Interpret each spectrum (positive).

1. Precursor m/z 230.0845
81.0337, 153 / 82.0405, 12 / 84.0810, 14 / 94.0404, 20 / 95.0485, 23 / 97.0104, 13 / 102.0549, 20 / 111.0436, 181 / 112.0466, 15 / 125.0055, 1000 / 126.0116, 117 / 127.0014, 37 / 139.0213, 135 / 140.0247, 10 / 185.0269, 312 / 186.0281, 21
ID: Ion formula C10H16NO3S+; adduct and structure open. Eluted at 0.6 min.
Annotated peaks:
- 185.0269 C8H9O3S+ (C2H7N lost)
- 139.0213 C7H7OS+ (C3H9NO2 lost)
- 125.0055 C6H5OS+
- 111.0436 C6H7O2+
- 81.0337 C5H5O+

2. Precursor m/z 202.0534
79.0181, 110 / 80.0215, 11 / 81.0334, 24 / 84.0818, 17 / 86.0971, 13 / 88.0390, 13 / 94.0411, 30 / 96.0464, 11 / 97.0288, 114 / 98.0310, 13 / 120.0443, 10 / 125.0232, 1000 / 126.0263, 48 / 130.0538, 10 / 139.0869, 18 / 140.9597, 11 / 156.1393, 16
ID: Ion formula C8H12NO3S+; adduct and structure open. Class: Furans. Eluted at 0.5 min.
Annotated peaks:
- 125.0232 C6H5O3+ (C2H7NS lost)
- 97.0288 C5H5O2+
- 79.0181 C5H3O+

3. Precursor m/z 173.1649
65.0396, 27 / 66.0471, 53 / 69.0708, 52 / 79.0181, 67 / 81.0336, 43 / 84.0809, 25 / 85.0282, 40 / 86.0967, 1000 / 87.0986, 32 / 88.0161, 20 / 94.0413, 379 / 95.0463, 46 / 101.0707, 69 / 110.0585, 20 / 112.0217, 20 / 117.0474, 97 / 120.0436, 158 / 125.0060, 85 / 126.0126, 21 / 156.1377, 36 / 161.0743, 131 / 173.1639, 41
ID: C9H21N2O+; most likely C9H20N2O as [M+H]+. No structure assigned. Eluted at 0.4 min.
Annotated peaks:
- 173.1639 C9H21N2O+ (precursor)
- 101.0707 C4H9N2O+ (C5H12 lost)
- 86.0967 C5H12N+ (C4H9NO lost)
- 81.0336 C5H5O+ (C4H16N2 lost)
- 69.0708 C5H9+

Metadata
Sample origin: Homo sapiens
Mass spectrometer: maXis
Material: feces (swab extract)
Method: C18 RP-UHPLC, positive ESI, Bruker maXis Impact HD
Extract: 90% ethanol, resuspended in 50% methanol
Study: feeding study
